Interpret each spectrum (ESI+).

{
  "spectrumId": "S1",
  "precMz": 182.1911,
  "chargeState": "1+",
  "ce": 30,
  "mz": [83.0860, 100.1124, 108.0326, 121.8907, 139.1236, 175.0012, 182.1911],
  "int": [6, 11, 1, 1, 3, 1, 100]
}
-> Ion formula C12H24N+; adduct and structure open. Eluted at 2 s.
Fragment ions: 83.0860 C6H11+ | 100.1124 C6H14N+ | 182.1911 C12H24N+ (precursor)

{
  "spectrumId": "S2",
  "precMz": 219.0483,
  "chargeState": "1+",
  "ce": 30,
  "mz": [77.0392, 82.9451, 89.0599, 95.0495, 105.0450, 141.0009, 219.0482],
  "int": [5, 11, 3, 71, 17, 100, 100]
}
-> Ion formula C12H11O2S+; adduct and structure open. Likely class: Benzene and substituted derivatives. Eluted at 2 s.
Fragment ions: 77.0392 C6H5+ | 95.0495 C6H7O+ | 141.0009 C6H5O2S+ | 219.0482 C12H11O2S+ (precursor)

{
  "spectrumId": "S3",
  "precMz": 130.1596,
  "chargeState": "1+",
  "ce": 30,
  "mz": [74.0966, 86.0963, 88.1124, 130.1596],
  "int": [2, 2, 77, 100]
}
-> Ion formula C8H20N+; adduct and structure open. Likely class: Organonitrogen compounds. Eluted at 4 s.
Fragment ions: 88.1124 C5H14N+ | 130.1596 C8H20N+ (precursor)

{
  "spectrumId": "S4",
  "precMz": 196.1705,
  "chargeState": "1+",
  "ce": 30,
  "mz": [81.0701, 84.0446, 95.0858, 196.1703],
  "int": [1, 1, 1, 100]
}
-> Ion formula C12H22NO+; adduct and structure open. Eluted at 7 s.
Fragment ions: 81.0701 C6H9+ | 84.0446 C4H6NO+ | 95.0858 C7H11+ | 196.1703 C12H22NO+ (precursor)

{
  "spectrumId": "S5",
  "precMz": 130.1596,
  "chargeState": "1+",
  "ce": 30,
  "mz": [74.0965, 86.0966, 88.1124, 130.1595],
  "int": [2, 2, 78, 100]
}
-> Ion formula C8H20N+; adduct and structure open. Eluted at 1 s.
Fragment ions: 88.1124 C5H14N+ | 130.1595 C8H20N+ (precursor)

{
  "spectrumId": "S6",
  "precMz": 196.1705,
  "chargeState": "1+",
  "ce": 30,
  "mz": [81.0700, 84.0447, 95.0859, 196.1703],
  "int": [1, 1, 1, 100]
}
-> Ion formula C12H22NO+; adduct and structure open. Eluted at 5 s.
Fragment ions: 81.0700 C6H9+ | 84.0447 C4H6NO+ | 95.0859 C7H11+ | 196.1703 C12H22NO+ (precursor)

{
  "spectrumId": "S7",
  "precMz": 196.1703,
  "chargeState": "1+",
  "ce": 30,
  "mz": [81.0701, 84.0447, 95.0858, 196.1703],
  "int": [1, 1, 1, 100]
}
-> Ion formula C12H22NO+; adduct and structure open. Eluted at 0 s.
Fragment ions: 81.0701 C6H9+ | 84.0447 C4H6NO+ | 95.0858 C7H11+ | 196.1703 C12H22NO+ (precursor)

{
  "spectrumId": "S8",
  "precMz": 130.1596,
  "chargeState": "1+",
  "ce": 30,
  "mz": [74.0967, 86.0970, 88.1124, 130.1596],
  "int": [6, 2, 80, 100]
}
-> Ion formula C8H20N+; adduct and structure open. Eluted at 6 s.
Fragment ions: 74.0967 C4H12N+ | 88.1124 C5H14N+ | 130.1596 C8H20N+ (precursor)

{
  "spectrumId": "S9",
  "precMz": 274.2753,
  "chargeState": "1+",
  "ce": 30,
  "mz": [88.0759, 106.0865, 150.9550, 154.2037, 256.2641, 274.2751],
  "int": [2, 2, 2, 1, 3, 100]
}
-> C16H36NO2+; most likely C16H35NO2 as [M+H]+. No structure assigned. Eluted at 5 s.
Possible structures (probability): Lauryldiethanolamine, CCCCCCCCCCCCN(CCO)CCO as [M+H]+ (0.44) | Palmitic acid, CCCCCCCCCCCCCCCC(=O)O as [M+NH4]+ (0.12) | something else (0.44)
Fragment ions: 88.0759 C4H10NO+ | 106.0865 C4H12NO2+ | 256.2641 C16H34NO+ | 274.2751 C16H36NO2+ (precursor)

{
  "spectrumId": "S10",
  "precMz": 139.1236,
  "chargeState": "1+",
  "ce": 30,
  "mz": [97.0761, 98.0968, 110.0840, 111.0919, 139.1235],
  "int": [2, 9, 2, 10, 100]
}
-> Ion formula C8H15N2+; adduct and structure open. Eluted at 4 s.
Fragment ions: 97.0761 C5H9N2+ | 98.0968 C6H12N+ | 111.0919 C6H11N2+ | 139.1235 C8H15N2+ (precursor)

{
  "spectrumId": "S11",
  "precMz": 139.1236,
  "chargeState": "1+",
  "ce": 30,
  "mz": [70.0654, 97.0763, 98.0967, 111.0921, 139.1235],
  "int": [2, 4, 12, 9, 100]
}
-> Ion formula C8H15N2+; adduct and structure open. Eluted at 2 s.
Fragment ions: 70.0654 C4H8N+ | 97.0763 C5H9N2+ | 98.0967 C6H12N+ | 111.0921 C6H11N2+ | 139.1235 C8H15N2+ (precursor)

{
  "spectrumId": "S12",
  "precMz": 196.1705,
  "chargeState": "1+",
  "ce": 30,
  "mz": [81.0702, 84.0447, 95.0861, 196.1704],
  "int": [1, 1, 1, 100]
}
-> Ion formula C12H22NO+; adduct and structure open. Eluted at 3 s.
Fragment ions: 81.0702 C6H9+ | 84.0447 C4H6NO+ | 95.0861 C7H11+ | 196.1704 C12H22NO+ (precursor)

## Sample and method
Species: Homo sapiens
Acquired on: Thermo Q Exactive Plus Orbitrap
Time: time point 16
Material: jejunum lumen supernatant
Method: CSH, positive mode
Sample metadata: factor: Time point 16
Project: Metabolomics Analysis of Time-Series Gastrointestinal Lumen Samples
